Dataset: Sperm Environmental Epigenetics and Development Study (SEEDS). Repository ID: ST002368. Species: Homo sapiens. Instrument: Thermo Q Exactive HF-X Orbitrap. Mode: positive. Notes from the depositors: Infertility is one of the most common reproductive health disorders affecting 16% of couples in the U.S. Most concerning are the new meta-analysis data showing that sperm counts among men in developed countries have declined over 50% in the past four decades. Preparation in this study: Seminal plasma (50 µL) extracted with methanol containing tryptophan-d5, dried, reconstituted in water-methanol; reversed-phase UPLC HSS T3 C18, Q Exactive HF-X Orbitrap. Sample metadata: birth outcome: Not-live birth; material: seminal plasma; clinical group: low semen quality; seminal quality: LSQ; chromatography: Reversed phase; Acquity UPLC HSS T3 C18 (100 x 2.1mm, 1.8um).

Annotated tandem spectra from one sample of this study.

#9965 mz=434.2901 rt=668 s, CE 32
[72.0808, 11] C4H10N+|[81.0698, 13] C6H9+|[84.0803, 11] C5H10N+|[93.0699, 10] C7H9+|[95.0853, 9] C7H11+|[105.0701, 9] C8H9+|
[123.0806, 16] C8H11O+|[133.1015, 21] C10H13+|[162.1273, 14] C11H16N+|[164.1434, 20] C11H18N+|[204.1743, 32] C14H22N+|[208.1322, 17]|
[250.1810, 15] C15H24NO2+|[334.1953, 16]|[370.2758, 8] C24H36NO2+ loss of CH2O2 + H2O|[388.2851, 145] C24H38NO3+ loss of CH2O2|[416.2842, 18]|[434.2905, 1000] C25H40NO5+ (precursor)
Tentative composition C25H40NO5+. (p = 0.59)

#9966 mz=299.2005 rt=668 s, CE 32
[105.0702, 50] C8H9+|[131.0861, 54] C10H11+|[143.0867, 57]|[155.0853, 47] C12H11+|[157.1013, 63] C12H13+|[159.0810, 44] C11H11O+|
[159.1171, 65] C12H15+|[169.1014, 63] C13H13+|[171.1168, 52] C13H15+|[183.1169, 73] C14H15+|[185.1331, 50] C14H17+|[197.1333, 44] C15H17+|
[201.1267, 99] C14H17O+ loss of C6H10O|[215.1452, 80]|[281.0506, 52]|[281.1902, 168] C20H25O+ loss of H2O|[285.0273, 50]|[299.2008, 1000] C20H27O2+ (precursor)
Ion formula C20H27O2+; adduct and structure open. (p = 1.00)

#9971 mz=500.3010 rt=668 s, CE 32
[55.0180, 12] C3H3O+|[55.0545, 21] C4H7+|[67.0540, 18] C5H7+|[69.0696, 13] C5H9+|[83.0857, 34] C6H11+|[93.0701, 53] C7H9+|
[109.0884, 16]|[110.0710, 22]|[111.0804, 29] C7H11O+|[120.0809, 19] C8H10N+|[156.0768, 17]|[326.2116, 38] C21H28NO2+|
[358.2010, 15] C21H28NO4+|[372.2154, 56]|[436.2873, 26]|[454.2969, 29] C28H40NO4+ loss of CH2O2|[482.2914, 66] C29H40NO5+ loss of H2O|[500.3015, 1000] C29H42NO6+ (precursor)
Ion formula C29H42NO6+; adduct and structure open. (p = 0.93)

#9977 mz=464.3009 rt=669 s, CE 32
[67.0544, 19] C5H7+|[69.0699, 19] C5H9+|[81.0700, 31] C6H9+|[83.0855, 22] C6H11+|[84.0810, 78] C5H10N+|[86.0966, 22] C5H12N+|
[93.0700, 40] C7H9+|[111.0803, 18] C7H11O+|[130.0876, 16]|[222.1495, 30] C13H20NO2+|[290.2149, 16]|[336.2166, 40] C19H30NO4+|
[418.2951, 25] C25H40NO4+ loss of CH2O2|[446.2929, 61]|[454.8036, 23]|[455.2959, 30]|[455.7975, 19]|[464.3020, 1000] C26H42NO6+ (precursor)
Ion formula C26H42NO6+; adduct and structure open. (p = 0.99)

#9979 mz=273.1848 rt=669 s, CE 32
[105.0702, 36] C8H9+|[117.0699, 73] C9H9+|[129.0701, 156] C10H9+|[131.0857, 83] C10H11+|[143.0856, 177] C11H11+|[145.1009, 37] C11H13+|
[157.1013, 183] C12H13+|[171.1165, 105] C13H15+|[185.0961, 67] C13H13O+ loss of C5H12O|[189.0922, 41]|[199.1115, 35] C14H15O+ loss of C4H10O|[203.1059, 69] C13H15O2+ loss of C5H10|
[211.1490, 34] C16H19+ loss of C2H6O2|[213.1639, 262] C16H21+ loss of C2H4O2|[217.1225, 85] C14H17O2+ loss of C4H8|[227.1802, 90] C17H23+ loss of CH2O2|[255.1705, 81]|[273.1847, 1000] C18H25O2+ (precursor)
Ion formula C18H25O2+; adduct and structure open. (p = 0.99)

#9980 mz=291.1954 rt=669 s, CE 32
[105.0700, 141] C8H9+|[119.0853, 135] C9H11+|[129.0702, 125] C10H9+|[131.0855, 234] C10H11+|[133.0653, 143] C9H9O+|[133.1008, 167] C10H13+|
[143.0862, 123] C11H11+|[147.0806, 269] C10H11O+|[157.1017, 118] C12H13+|[161.0962, 127] C11H13O+|[175.1127, 137] C12H15O+|[193.0870, 117] C11H13O3+ loss of C7H14|
[213.1637, 174] C16H21+ loss of C2H6O3|[231.1749, 240] C16H23O+ loss of C2H4O2|[245.1902, 165] C17H25O+ loss of CH2O2|[255.1738, 169] C18H23O+ loss of 2 H2O|[273.1848, 597] C18H25O2+ loss of H2O|[291.1973, 1000] C18H27O3+ (precursor)
Ion formula C18H27O3+; adduct and structure open. (p = 1.00)

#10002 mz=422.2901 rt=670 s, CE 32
[71.0856, 17] C5H11+|[86.0967, 15] C5H12N+|[99.0807, 20] C6H11O+|[114.1027, 42]|[116.0342, 23] C4H6NO3+|[131.0859, 42] C10H11+|
[133.1018, 24] C10H13+|[158.0444, 19] C6H8NO4+|[175.1164, 15]|[177.0917, 17] C11H13O2+|[194.1198, 13]|[208.1333, 20] C12H18NO2+|
[262.1791, 34]|[308.2194, 12]|[376.2848, 171] C23H38NO3+ loss of CH2O2|[404.2697, 27]|[413.2727, 13]|[422.2903, 1000] C24H40NO5+ (precursor)
Ion C24H40NO5+, likely [M+H]+ of C24H39NO5; structure open. (p = 0.80)

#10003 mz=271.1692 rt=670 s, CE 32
[81.0335, 135] C5H5O+|[91.0542, 65] C7H7+|[117.0698, 97] C9H9+|[129.0698, 138] C10H9+|[141.0703, 79] C11H9+|[143.0855, 127] C11H11+|
[145.0645, 63] C10H9O+|[155.0857, 226] C12H11+|[169.1005, 185] C13H13+|[173.0594, 65] C11H9O2+ loss of C7H14|[183.0800, 86] C13H11O+ loss of C5H12O|[187.0749, 122] C12H11O2+ loss of C6H12|
[201.0912, 104] C13H13O2+ loss of C5H10|[215.1064, 60] C14H15O2+ loss of C4H8|[225.1640, 148] C17H21+ loss of CH2O2|[243.1752, 116] C17H23O+ loss of CO|[253.1584, 91] C18H21O+ loss of H2O|[271.1687, 1000] C18H23O2+ (precursor)
Ion formula C18H23O2+; adduct and structure open. (p = 0.99)

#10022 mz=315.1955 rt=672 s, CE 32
[129.0701, 54] C10H9+|[143.0858, 74] C11H11+|[157.1019, 52] C12H13+|[159.0805, 62] C11H11O+|[167.0852, 57] C13H11+|[171.1168, 60] C13H15+|
[181.1013, 56] C14H13+|[183.1171, 52] C14H15+|[185.0968, 125] C13H13O+|[199.1121, 56] C14H15O+|[201.1278, 87] C14H17O+|[213.1272, 78] C15H17O+|
[217.1230, 66] C14H17O2+ loss of C6H10O|[231.1385, 100] C15H19O2+ loss of C5H8O|[257.1542, 66] C17H21O2+ loss of C3H6O|[279.1740, 104] C20H23O+ loss of 2 H2O|[297.1853, 321] C20H25O2+ loss of H2O|[315.1956, 1000] C20H27O3+ (precursor)
Ion formula C20H27O3+; adduct and structure open. (p = 1.00)

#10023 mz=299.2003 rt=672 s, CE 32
[81.0700, 45] C6H9+|[95.0854, 38] C7H11+|[117.0701, 43] C9H9+|[119.0859, 38] C9H11+|[129.0698, 63] C10H9+|[131.0859, 61] C10H11+|
[133.1013, 51] C10H13+|[143.0856, 70] C11H11+|[145.1012, 53] C11H13+|[157.1012, 71] C12H13+|[171.1170, 142] C13H15+|[183.1171, 47] C14H15+|
[185.1327, 83] C14H17+|[201.1264, 41]|[239.1832, 45]|[263.1798, 71] C20H23+ loss of 2 H2O|[281.1902, 156] C20H25O+ loss of H2O|[299.2010, 1000] C20H27O2+ (precursor)
Ion formula C20H27O2+; adduct and structure open. (p = 1.00)

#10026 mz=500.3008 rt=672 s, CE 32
[55.0180, 11] C3H3O+|[55.0548, 20] C4H7+|[67.0544, 17] C5H7+|[69.0703, 14] C5H9+|[81.0701, 11] C6H9+|[83.0855, 30] C6H11+|
[91.0541, 18] C7H7+|[93.0698, 59] C7H9+|[111.0809, 31] C7H11O+|[145.0611, 17]|[205.0642, 19] C15H9O+|[304.2361, 24]|
[326.2108, 48] C21H28NO2+|[372.2161, 58] C22H30NO4+|[436.2845, 15] C28H38NO3+ loss of CH2O2 + H2O|[454.2945, 23] C28H40NO4+ loss of CH2O2|[482.2893, 43] C29H40NO5+ loss of H2O|[500.3008, 1000] C29H42NO6+ (precursor)
Ion formula C29H42NO6+; adduct and structure open. (p = 0.93)

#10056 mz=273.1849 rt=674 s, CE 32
[129.0700, 74] C10H9+|[131.0856, 60] C10H11+|[143.0857, 83] C11H11+|[145.0655, 47] C10H9O+|[145.1009, 55] C11H13+|[157.1017, 109] C12H13+|
[171.1164, 142] C13H15+|[185.1332, 72] C14H17+ loss of C4H8O2|[199.1129, 52]|[203.1069, 54] C13H15O2+ loss of C5H10|[213.1649, 46] C16H21+ loss of C2H4O2|[218.8690, 61]|
[220.8838, 90]|[227.1805, 250] C17H23+ loss of CH2O2|[245.1901, 49] C17H25O+ loss of CO|[255.1748, 105] C18H23O+ loss of H2O|[258.9017, 51]|[273.1845, 1000] C18H25O2+ (precursor)
Ion formula C18H25O2+; adduct and structure open. (p = 1.00)
